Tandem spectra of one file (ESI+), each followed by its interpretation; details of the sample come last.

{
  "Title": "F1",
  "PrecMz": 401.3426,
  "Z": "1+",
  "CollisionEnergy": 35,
  "peak_list": {"401.342": [1000, "precursor"],"383.332": [161, "C27H43O+ (loss of H2O)"],"95.085": [112, "C7H11+"],"175.111": [65, "C12H15O+"],"81.070": [65, "C6H9+"],"365.320": [54, "C27H41+ (loss of 2 H2O)"],"157.101": [49, "C12H13+"],"121.101": [49, "C9H13+"],"109.101": [46, "C8H13+"],"120.851": 40,"258.755": 38,"93.070": [36, "C7H9+"],"92.983": 36,"341.285": [36, "C24H37O+ (loss of C3H8O)"],"202.825": 36,"142.816": 34,"147.117": [34, "C11H15+"],"111.016": 33}
}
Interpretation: Ion formula C27H45O2+; adduct and structure open. Estimated probability 1.00. It comes off at 240 s.

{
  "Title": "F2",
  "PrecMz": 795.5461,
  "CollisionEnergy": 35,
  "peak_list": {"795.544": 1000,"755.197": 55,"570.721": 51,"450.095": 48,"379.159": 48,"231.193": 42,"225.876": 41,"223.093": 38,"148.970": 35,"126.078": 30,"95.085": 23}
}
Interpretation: No annotation. It comes off at 258 s.

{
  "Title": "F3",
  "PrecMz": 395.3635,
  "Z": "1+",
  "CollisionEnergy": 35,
  "peak_list": {"72.081": [1000, "C4H10N+"],"129.102": [569, "C6H13N2O+"],"395.364": [159, "precursor"],"377.354": [74, "C24H45N2O+ (loss of H2O)"],"184.206": [72, "C12H26N+"],"89.060": 64,"195.123": 48,"378.330": 42,"196.126": 36,"133.086": 30,"85.101": 26,"112.075": 25,"324.290": 23}
}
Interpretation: C24H47N2O2+ fits the precursor and fragments; [M+H]+ of C24H46N2O2. Structure not assigned. It comes off at 225 s.

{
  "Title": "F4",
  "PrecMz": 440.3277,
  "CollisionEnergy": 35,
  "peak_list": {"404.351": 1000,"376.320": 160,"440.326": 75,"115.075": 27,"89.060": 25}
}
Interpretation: No annotation. It comes off at 227 s.

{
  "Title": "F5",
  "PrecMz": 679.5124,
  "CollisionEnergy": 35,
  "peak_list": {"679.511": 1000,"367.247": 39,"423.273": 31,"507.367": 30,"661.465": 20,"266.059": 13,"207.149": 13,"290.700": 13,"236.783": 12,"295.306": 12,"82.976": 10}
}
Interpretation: No confident match or formula. It comes off at 231 s.

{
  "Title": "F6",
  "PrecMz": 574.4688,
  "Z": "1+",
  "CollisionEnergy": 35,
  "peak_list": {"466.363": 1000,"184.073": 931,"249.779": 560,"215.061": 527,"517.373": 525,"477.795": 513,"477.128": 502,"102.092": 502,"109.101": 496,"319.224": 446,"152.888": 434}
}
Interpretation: Unassigned. It comes off at 234 s.

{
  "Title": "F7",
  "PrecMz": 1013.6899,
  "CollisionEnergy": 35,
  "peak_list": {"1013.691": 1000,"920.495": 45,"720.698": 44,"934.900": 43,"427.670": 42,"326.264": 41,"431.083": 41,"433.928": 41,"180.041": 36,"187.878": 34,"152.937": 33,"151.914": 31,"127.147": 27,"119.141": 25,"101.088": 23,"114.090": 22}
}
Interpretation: No annotation. It comes off at 210 s.

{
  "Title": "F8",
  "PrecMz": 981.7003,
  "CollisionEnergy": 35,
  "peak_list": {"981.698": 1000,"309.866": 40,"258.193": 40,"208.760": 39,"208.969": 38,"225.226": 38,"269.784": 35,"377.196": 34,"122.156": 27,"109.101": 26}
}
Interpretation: No annotation. It comes off at 224 s.

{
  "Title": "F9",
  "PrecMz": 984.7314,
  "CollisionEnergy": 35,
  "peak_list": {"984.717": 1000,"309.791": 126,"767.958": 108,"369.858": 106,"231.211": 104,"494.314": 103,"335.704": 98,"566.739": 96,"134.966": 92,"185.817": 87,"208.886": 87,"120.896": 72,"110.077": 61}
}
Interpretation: Unknown. It comes off at 254 s.

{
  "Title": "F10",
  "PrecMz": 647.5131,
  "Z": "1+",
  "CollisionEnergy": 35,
  "peak_list": {"184.073": [1000, "C5H15NO4P+"],"86.096": [85, "C5H12N+"],"125.000": [53, "C2H6O4P+"],"89.060": 28,"335.220": 22,"133.086": 20}
}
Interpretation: C35H72N2O6P+; most likely C35H71N2O6P as [M+H]+. No structure assigned. Likely class: Sphingolipids. Estimated probability 1.00. It comes off at 253 s.

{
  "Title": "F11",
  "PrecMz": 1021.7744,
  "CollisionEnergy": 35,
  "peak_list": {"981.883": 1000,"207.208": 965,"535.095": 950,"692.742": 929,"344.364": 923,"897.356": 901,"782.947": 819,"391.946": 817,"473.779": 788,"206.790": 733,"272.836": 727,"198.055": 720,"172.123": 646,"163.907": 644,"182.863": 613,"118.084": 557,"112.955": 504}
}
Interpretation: No annotation. It comes off at 216 s.

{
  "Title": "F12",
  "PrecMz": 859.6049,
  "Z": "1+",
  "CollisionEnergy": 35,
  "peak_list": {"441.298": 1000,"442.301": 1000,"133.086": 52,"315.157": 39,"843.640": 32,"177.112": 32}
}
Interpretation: Ion formula C52H84NaO8+; adduct and structure open. Likely class: Benzene and substituted derivatives. Estimated probability 0.98. It comes off at 252 s.

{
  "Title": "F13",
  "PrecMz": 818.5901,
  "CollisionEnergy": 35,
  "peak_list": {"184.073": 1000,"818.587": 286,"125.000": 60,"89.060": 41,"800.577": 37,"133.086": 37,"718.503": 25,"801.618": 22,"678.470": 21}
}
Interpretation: Not annotated. It comes off at 223 s.

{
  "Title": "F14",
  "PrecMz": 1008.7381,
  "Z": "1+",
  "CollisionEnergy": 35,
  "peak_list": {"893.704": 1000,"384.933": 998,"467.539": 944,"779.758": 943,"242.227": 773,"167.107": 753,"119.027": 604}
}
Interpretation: Unknown. It comes off at 207 s.

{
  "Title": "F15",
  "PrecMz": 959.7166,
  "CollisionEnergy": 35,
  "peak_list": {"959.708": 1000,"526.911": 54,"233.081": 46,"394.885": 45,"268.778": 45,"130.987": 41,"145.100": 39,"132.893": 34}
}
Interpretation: Unknown. It comes off at 243 s.

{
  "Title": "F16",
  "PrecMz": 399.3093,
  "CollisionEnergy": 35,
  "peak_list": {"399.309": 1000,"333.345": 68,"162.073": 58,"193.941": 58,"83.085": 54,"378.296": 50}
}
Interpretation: No confident match or formula. It comes off at 254 s.

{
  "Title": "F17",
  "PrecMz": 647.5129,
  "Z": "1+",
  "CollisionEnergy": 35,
  "peak_list": {"184.073": [1000, "C5H15NO4P+"],"86.096": [106, "C5H12N+"],"89.060": 97,"335.219": 96,"133.086": 57,"125.000": [42, "C2H6O4P+"],"90.063": 24,"232.838": 21}
}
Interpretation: C35H72N2O6P+; most likely C35H71N2O6P as [M+H]+. No structure assigned. Likely class: Sphingolipids. Estimated probability 0.97. It comes off at 247 s.

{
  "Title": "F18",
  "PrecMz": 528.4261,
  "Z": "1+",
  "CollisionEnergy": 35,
  "peak_list": {"493.389": [1000, "C30H53O5+ (loss of H2O + NH3)"],"339.290": [556, "C21H39O3+ (loss of C9H19NO3)"],"229.143": [495, "C12H21O4+"],"109.101": [319, "C8H13+"],"89.060": 149,"173.117": [105, "C9H17O3+"],"133.086": 82,"95.085": [80, "C7H11+"],"83.085": [55, "C6H11+"],"493.348": 55,"90.063": 40,"121.101": 33,"71.086": 32,"274.328": 31,"107.085": 31,"87.044": 30,"402.774": 28,"196.980": 27}
}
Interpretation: C30H58NO6+; most likely C30H54O6 as [M+NH4]+. No structure assigned. Likely class: Glycerolipids. Estimated probability 0.96. It comes off at 212 s.

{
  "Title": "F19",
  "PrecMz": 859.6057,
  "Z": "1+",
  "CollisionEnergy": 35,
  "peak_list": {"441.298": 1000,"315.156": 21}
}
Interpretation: Ion formula C52H84NaO8+; adduct and structure open. Estimated probability 0.97. It comes off at 261 s.

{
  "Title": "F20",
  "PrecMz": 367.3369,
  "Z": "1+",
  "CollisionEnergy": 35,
  "peak_list": {"367.337": [1000, "precursor"],"159.117": [474, "C12H15+"],"147.117": [423, "C11H15+"],"97.101": [328, "C7H13+"],"131.085": [306, "C10H11+"],"133.101": 276,"95.085": [265, "C7H11+"],"81.070": [264, "C6H9+"],"145.102": [251, "C11H13+"],"93.070": [250, "C7H9+"],"109.101": [250, "C8H13+"],"69.070": [236, "C5H9+"],"107.085": [166, "C8H11+"],"287.321": 166,"125.918": 155,"84.882": 149,"64.096": 146}
}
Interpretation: Ion formula C27H43+; adduct and structure open. Estimated probability 0.97. It comes off at 240 s.
Structure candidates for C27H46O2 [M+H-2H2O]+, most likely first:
7alpha-Hydroxycholesterol, CC(C)CCCC(C)C1CCC2C3C(O)C=C4CC(O)CCC4(C)C3CCC12C 0.21
4beta-hydroxy-cholesterol (LMST01010014), CC(C)CCCC(C)C1CCC2C3CC=C4C(O)C(O)CCC4(C)C3CCC12C 0.08
CC(C)CCCC(C)C1CCC2C3C=CC4(O)CC(O)CCC4(C)C3CCC12C 0.07
25-Hydroxycholesterol, CC(CCCC(C)(C)O)C1CCC2C3CC=C4CC(O)CCC4(C)C3CCC12C 0.06
CC(C)CCCC(C)C1CCC2C3CC=C4CC(O)CCC4(C)C3C(O)CC12C 0.05
not listed 0.53

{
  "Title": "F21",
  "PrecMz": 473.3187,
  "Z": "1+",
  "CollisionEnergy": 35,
  "peak_list": {"361.193": [1000, "C21H30O3P+ (loss of C8H16)"],"249.068": [575, "C13H14O3P+"],"305.130": [534, "C17H22O3P+ (loss of C12H24)"],"417.256": [462, "C25H38O3P+ (loss of C4H8)"],"473.316": [91, "precursor"],"460.257": 57,"184.206": 52,"123.975": 50}
}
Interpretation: C29H46O3P+; most likely C29H45O3P as [M+H]+. No structure assigned. Likely class: Benzene and substituted derivatives. Estimated probability 0.91. It comes off at 241 s.
Structure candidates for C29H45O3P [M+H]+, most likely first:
CC(C)(C)c1ccc(OP(C)(=O)Oc2ccc(C(C)(C)C)cc2C(C)(C)C)c(C(C)(C)C)c1 0.25
bis(2,4-ditert-butylphenyl) methyl phosphite, COP(Oc1ccc(C(C)(C)C)cc1C(C)(C)C)Oc1ccc(C(C)(C)C)cc1C(C)(C)C 0.14
Cc1cc(C(C)(C)C)c(OP(O)Oc2ccc(C(C)(C)C)cc2C(C)(C)C)c(C(C)(C)C)c1 0.11
not listed 0.50

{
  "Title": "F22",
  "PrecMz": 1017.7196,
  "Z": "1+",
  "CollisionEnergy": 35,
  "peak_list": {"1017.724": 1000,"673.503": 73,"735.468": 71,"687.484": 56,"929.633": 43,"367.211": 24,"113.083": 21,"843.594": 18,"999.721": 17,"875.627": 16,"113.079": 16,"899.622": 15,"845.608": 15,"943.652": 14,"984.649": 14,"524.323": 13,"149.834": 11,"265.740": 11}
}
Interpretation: Unassigned. It comes off at 232 s.

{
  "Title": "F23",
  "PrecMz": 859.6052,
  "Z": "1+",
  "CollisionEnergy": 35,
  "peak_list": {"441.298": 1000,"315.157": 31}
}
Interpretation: Ion formula C52H84NaO8+; adduct and structure open. Likely class: Benzene and substituted derivatives. Estimated probability 0.97. It comes off at 255 s.

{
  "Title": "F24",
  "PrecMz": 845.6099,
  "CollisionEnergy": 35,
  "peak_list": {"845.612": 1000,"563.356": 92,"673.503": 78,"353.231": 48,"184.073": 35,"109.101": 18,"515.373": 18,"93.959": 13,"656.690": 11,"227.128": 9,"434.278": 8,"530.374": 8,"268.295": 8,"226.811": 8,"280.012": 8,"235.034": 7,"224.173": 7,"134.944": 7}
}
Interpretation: Unassigned. It comes off at 236 s.

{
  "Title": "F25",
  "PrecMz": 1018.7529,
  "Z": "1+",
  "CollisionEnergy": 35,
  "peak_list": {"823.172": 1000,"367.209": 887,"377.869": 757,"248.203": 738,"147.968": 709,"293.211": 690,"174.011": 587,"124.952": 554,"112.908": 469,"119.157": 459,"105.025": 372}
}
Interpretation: No annotation. It comes off at 225 s.

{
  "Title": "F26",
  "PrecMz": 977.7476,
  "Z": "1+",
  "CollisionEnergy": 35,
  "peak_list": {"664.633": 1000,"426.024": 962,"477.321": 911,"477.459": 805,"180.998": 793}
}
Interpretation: No annotation. It comes off at 222 s.

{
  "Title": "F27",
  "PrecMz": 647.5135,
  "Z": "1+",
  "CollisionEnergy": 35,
  "peak_list": {"184.073": [1000, "C5H15NO4P+"],"86.096": [114, "C5H12N+"],"125.000": [68, "C2H6O4P+"],"89.060": 65,"133.086": 61,"335.220": 47,"87.044": 33,"387.723": 24,"84.995": 23,"204.133": 21,"309.869": 21}
}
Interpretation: C35H72N2O6P+; most likely C35H71N2O6P as [M+H]+. No structure assigned. Estimated probability 0.98. It comes off at 256 s.

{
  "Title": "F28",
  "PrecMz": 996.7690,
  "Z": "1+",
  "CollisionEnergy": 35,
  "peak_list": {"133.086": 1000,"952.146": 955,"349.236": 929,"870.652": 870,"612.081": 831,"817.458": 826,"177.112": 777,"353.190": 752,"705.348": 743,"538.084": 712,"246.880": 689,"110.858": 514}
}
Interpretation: No annotation. It comes off at 265 s.

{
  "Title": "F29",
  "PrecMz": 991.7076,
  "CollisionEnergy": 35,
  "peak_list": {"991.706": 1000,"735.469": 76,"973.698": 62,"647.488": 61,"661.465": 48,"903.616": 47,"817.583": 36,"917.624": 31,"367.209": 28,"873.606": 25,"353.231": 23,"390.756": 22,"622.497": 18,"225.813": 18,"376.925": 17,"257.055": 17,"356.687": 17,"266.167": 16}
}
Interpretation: Unknown. It comes off at 232 s.

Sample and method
Source: Homo sapiens
MS platform: Obitrap ID-X Tribrid
Time: 2-10 days (fresh, pre-placement)
Method: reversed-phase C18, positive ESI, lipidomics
Clinical group: deceased body donor
Decomposition stage: Fresh
Material: tibial bone
Dataset: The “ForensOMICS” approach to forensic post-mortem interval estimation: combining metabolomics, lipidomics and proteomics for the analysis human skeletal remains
